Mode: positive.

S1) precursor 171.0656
MAJOR, above 20% of base peak at m/z 69.0708 [C5H9+]; 79.0551 [C6H7+ (C2H4O4 lost)]; 81.0708 [C6H9+ (C2H2O4 lost)]; 97.0656 [C6H9O+ (C2H2O3 lost)]; 107.0498 [C7H7O+ (CH2O2 + H2O lost)]; 107.0863; 111.0811; 125.0604 [C7H9O2+ (CH2O2 lost)]; 125.0966; 135.0446 [C8H7O2+ (2 H2O lost)].
Call: Level 3: related to the [M+H]+ ion of Hydroxyphenyllactic acid, O=C(O)C(O)Cc1ccc(O)cc1, with -C (-12.0000 Da). That gives C8H10O4 ([M+H]+). The link is tentative. RT = 11.4 min

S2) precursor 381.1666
MINOR, below 5% at m/z 70.0654 [C4H8N+]; 72.0810 [C4H10N+]; 121.0402 [C6H5N2O+]; 321.1090 [C15H17N2O6+ (C3H8O lost)].
MODERATE, 5-20% at m/z 139.0507 [C6H7N2O2+]; 317.1150 [C16H17N2O5+ (C2H8O2 lost)]; 327.1346 [C18H19N2O4+ (3 H2O lost)].
MAJOR, above 20% of base peak at m/z 345.1455 [C18H21N2O5+ (2 H2O lost)]; 363.1562 [C18H23N2O6+ (H2O lost)]; 381.1675 [C18H25N2O7+ precursor].
Call: Ion formula C18H25N2O7+; adduct and structure open. This ion alone may not settle the call. Confidence 0.93. RT = 11.7 min

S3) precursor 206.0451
MINOR, below 5% at m/z 87.0449; 146.0605; 147.0811; 188.0710.
MODERATE, 5-20% at m/z 95.0863; 123.1175; 164.0712; 188.0343.
MAJOR, above 20% of base peak at m/z 178.0506 [C9H8NO3+ (CO lost)]; 206.0456 [C10H8NO4+ precursor].
Call: C10H8NO4+; most likely C10H7NO4 as [M+H]+. No structure assigned. Confidence 0.97. RT = 11.3 min

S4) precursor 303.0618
MODERATE, 5-20% at m/z 84.0816; 110.0719; 124.0764; 303.0625 [C14H11N2O6+ precursor].
MAJOR, above 20% of base peak at m/z 180.1026; 211.0510 [C12H7N2O2+ (C2H4O4 lost)]; 213.0666 [C12H9N2O2+ (C2H2O4 lost)]; 229.0615 [C12H9N2O3+ (C2H2O3 lost)]; 257.0566 [C13H9N2O4+ (CH2O2 lost)]; 275.0672 [C13H11N2O5+ (CO lost)].
Call: C14H11N2O6+; most likely C14H10N2O6 as [M+H]+. No structure assigned. Confidence 0.75. RT = 11.9 min

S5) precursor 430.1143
MAJOR, above 20% of base peak at m/z 70.0661 [C4H8N+]; 72.0818 [C4H10N+]; 84.0817 [C5H10N+]; 86.0973 [C5H12N+]; 88.0402 [C3H6NO2+]; 338.1036 [C19H16NO5+ (C2H4O4 lost)]; 350.1036 [C20H16NO5+ (CH4O4 lost)]; 368.1140 [C20H18NO6+ (CH2O3 lost)]; 384.1096 [C20H18NO7+ (CH2O2 lost)]; 430.1153 [C21H20NO9+ precursor].
Call: The ion is best explained as C21H20NO9+. RT = 12.0 min

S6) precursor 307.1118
MODERATE, 5-20% at m/z 130.0657 [C9H8N+]; 133.0324 [C5H9O2S+]; 204.0850 [C12H14NS+]; 243.0957 [C14H15N2S+ (CH2O2 + H2O lost)]; 253.1963; 289.1011 [C15H17N2O2S+ (H2O lost)].
MAJOR, above 20% of base peak at m/z 88.0401 [C3H6NO2+]; 156.0813 [C11H10N+]; 162.0589 [C6H12NO2S+]; 213.1030 [C13H13N2O+ (C2H6O2S lost)].
Call: Tentative composition C15H19N2O3S+. Confidence 0.56. RT = 11.8 min

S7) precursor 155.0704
MAJOR, above 20% of base peak at m/z 67.0552 [C5H7+ (C3H4O3 lost)]; 81.0707 [C6H9+ (C2H2O3 lost)]; 93.0707 [C7H9+ (CH2O3 lost)]; 95.0863; 97.0655 [C6H9O+ (C2H2O2 lost)]; 109.0655 [C7H9O+ (CH2O2 lost)]; 109.1018; 111.0447 [C6H7O2+ (C2H4O lost)]; 137.0602 [C8H9O2+ (H2O lost)]; 137.0964.
Call: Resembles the [M+H]+ spectrum of 2-(hydroxymethyl)benzoic acid (O=C(O)c1ccccc1CO, m/z 153.0546); the precursor differs by +H2. Likely C8H10O3, observed as [M+H]+. Probably two more hydrogens (a reduced form); the site is not known. The formula is firmer than the structure. RT = 11.6 min

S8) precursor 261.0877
MINOR, below 5% at m/z 84.0816; 133.1018; 161.0968; 179.1074; 197.1176; 244.0808.
MODERATE, 5-20% at m/z 130.0657 [C9H8N+].
MAJOR, above 20% of base peak at m/z 201.0668 [C11H9N2O2+ (C2H4O2 lost)]; 243.0772 [C13H11N2O3+ (H2O lost)]; 261.0880 [C13H13N2O4+ precursor].
Call: C13H13N2O4+; most likely C13H12N2O4 as [M+H]+. No structure assigned. Confidence 0.84. RT = 11.5 min

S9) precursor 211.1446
MODERATE, 5-20% at m/z 91.0550 [C7H7+]; 105.0342 [C7H5O+]; 105.0706 [C8H9+]; 151.1123 [C10H15O+ (CH4N2O lost)].
MAJOR, above 20% of base peak at m/z 71.0501 [C4H7O+]; 133.1017 [C10H13+ (CH6N2O2 lost)]; 147.1174; 175.1124; 193.1243; 211.1467 [C11H19N2O2+ precursor].
Call: Ion formula C11H19N2O2+; adduct and structure open. This ion alone may not settle the call. Confidence 0.93. RT = 11.5 min

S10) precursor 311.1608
MODERATE, 5-20% at m/z 70.0661 [C4H8N+]; 84.0816 [C5H10N+]; 86.0973 [C5H12N+]; 107.0498 [C7H7O+]; 110.0720; 188.0713; 265.1810.
MAJOR, above 20% of base peak at m/z 130.0657 [C9H8N+]; 265.1564 [C14H21N2O3+ (CH2O2 lost)]; 311.1619 [C15H23N2O5+ precursor].
Call: Tentative composition C15H23N2O5+. Confidence 0.62. RT = 11.5 min

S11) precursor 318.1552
MODERATE, 5-20% at m/z 86.0973 [C5H12N+]; 104.0350 [C3H6NO3+]; 159.0922; 187.1335 [C10H19O3+]; 208.1340 [C12H18NO2+]; 226.1444 [C12H20NO3+ (C2H4O4 lost)]; 254.1396 [C13H20NO4+ (CH2O2 + H2O lost)]; 272.1501 [C13H22NO5+ (CH2O2 lost)].
MAJOR, above 20% of base peak at m/z 86.0245 [C3H4NO2+]; 132.0296 [C4H6NO4+].
Call: Ion formula C14H24NO7+; adduct and structure open. Likely class: Carboxylic acids and derivatives. Possibly formed in the source. Confidence 0.91. RT = 11.6 min

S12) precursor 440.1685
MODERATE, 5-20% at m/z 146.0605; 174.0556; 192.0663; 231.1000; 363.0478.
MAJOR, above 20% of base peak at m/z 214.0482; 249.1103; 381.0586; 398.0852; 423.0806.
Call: Unknown. RT = 11.6 min

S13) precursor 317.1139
MINOR, below 5% at m/z 70.0661 [C4H8N+]; 72.0817 [C4H10N+]; 116.0713 [C5H10NO2+]; 205.0981 [C11H13N2O2+]; 299.1045 [C16H15N2O4+ (H2O lost)].
MODERATE, 5-20% at m/z 84.0816 [C5H10N+]; 86.0973; 188.0714 [C11H10NO2+].
MAJOR, above 20% of base peak at m/z 271.1090 [C15H15N2O3+ (CH2O2 lost)]; 317.1148 [C16H17N2O5+ precursor].
Call: C16H17N2O5+; most likely C16H16N2O5 as [M+H]+. No structure assigned. Confidence 0.82. RT = 11.3 min

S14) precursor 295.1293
MODERATE, 5-20% at m/z 60.0454 [C2H6NO+]; 70.0661 [C4H8N+]; 72.0818 [C4H10N+]; 84.0817 [C5H10N+]; 86.0973 [C5H12N+]; 102.0557 [C4H8NO2+]; 130.0505 [C5H8NO3+]; 163.1123 [C11H15O+].
MAJOR, above 20% of base peak at m/z 120.0814 [C8H10N+]; 166.0869 [C9H12NO2+].
Call: C14H19N2O5+; most likely C14H18N2O5 as [M+H]+. No structure assigned. Likely class: Carboxylic acids and derivatives. Confidence 0.98. RT = 11.4 min.
Chance of each structure for C14H18N2O5 [M+H]+: CC(=O)NC(CO)C(=O)NC(Cc1ccccc1)C(=O)O (0.44); Glutamylphenylalanine, NC(CCC(=O)NC(Cc1ccccc1)C(=O)O)C(=O)O (0.04); none of these (0.52)

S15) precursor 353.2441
MODERATE, 5-20% at m/z 70.0661 [C4H8N+]; 86.0973 [C5H12N+]; 110.0719; 120.0814 [C8H10N+]; 224.1653 [C13H22NO2+]; 290.2127 [C18H28NO2+ (CH5NO2 lost)].
MAJOR, above 20% of base peak at m/z 84.0816 [C5H10N+]; 130.0868 [C6H12NO2+]; 335.2342 [C19H31N2O3+ (H2O lost)]; 353.2448 [C19H33N2O4+ precursor].
Call: Best formula C19H32N2O4 as [M+H]+; not identified further. RT = 11.4 min

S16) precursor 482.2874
MINOR, below 5% at m/z 70.0661 [C4H8N+]; 86.0973 [C5H12N+]; 116.0713 [C5H10NO2+]; 438.2995 [C23H40N3O5+ (CO2 lost)].
MODERATE, 5-20% at m/z 110.0720 [C5H8N3+]; 156.0774 [C6H10N3O2+]; 358.1538; 436.2829 [C23H38N3O5+ (CH2O2 lost)]; 464.2789 [C24H38N3O6+ (H2O lost)].
MAJOR, above 20% of base peak at m/z 482.2884 [C24H40N3O7+ precursor].
Call: Ion formula C24H40N3O7+; adduct and structure open. Confidence 0.93. RT = 12.0 min

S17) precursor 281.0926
MINOR, below 5% at m/z 217.1707; 235.0874 [C15H11N2O+ (CH2O2 lost)]; 235.1813; 253.0978 [C15H13N2O2+ (CO lost)].
MODERATE, 5-20% at m/z 84.0816; 130.0657 [C9H8N+]; 152.0712; 167.1073; 237.1030 [C15H13N2O+ (CO2 lost)].
MAJOR, above 20% of base peak at m/z 281.0930 [C16H13N2O3+ precursor].
Call: Formula only (level 4): C16H12N2O3, [M+H]+. RT = 11.6 min

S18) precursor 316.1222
MINOR, below 5% at m/z 176.1077 [C11H14NO+]; 271.1093.
MODERATE, 5-20% at m/z 70.0661 [C4H8N+]; 72.0817 [C4H10N+]; 84.0816 [C5H10N+]; 86.0973 [C5H12N+]; 116.0713 [C5H10NO2+]; 130.0869 [C6H12NO2+]; 316.1203 [C14H22NO5S+ precursor].
MAJOR, above 20% of base peak at m/z 234.1496 [C14H20NO2+ (H2O3S lost)].
Call: Tentative composition C14H22NO5S+. Confidence 0.58. RT = 11.5 min

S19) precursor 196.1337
MINOR, below 5% at m/z 107.0863 [C8H11+ (C3H7NO2 lost)]; 108.0815 [C7H10N+ (C4H8O2 lost)]; 133.1017 [C10H13+ (CH5NO2 lost)].
MODERATE, 5-20% at m/z 94.0659 [C6H8N+]; 105.0706 [C8H9+ (C3H9NO2 lost)]; 179.0712.
MAJOR, above 20% of base peak at m/z 140.0711 [C7H10NO2+ (C4H8 lost)]; 150.1283 [C10H16N+ (CH2O2 lost)]; 178.1233 [C11H16NO+ (H2O lost)]; 196.1340 [C11H18NO2+ precursor].
Call: Ion formula C11H18NO2+; adduct and structure open. Confidence 1.00. RT = 11.4 min

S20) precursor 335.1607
MODERATE, 5-20% at m/z 70.0661 [C4H8N+]; 82.0660 [C5H8N+]; 84.0817 [C5H10N+]; 110.0720; 116.0713 [C5H10NO2+]; 120.0814 [C8H10N+]; 126.0556 [C6H8NO2+]; 126.0920 [C7H12NO+].
MAJOR, above 20% of base peak at m/z 146.0970 [C10H12N+]; 192.1026 [C11H14NO2+].
Call: C17H23N2O5+; most likely C17H22N2O5 as [M+H]+. No structure assigned. Likely class: Carboxylic acids and derivatives. Confidence 0.98. RT = 11.7 min.
Chance of each structure for C17H22N2O5 [M+H]+: CC(NC(Cc1ccccc1)C(=O)O)C(=O)N1CCCC1C(=O)O (in silico) (0.12); none of these (0.88)

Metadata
Species: Mus musculus
MS platform: Q-Exactive
Study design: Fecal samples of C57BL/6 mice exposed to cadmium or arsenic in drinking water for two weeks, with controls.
Sample metadata: medium: drinking water; material: feces; time: 2 weeks exposure; strain: C57BL/6; method: nanoLC Q-Exactive positive DDA
Study: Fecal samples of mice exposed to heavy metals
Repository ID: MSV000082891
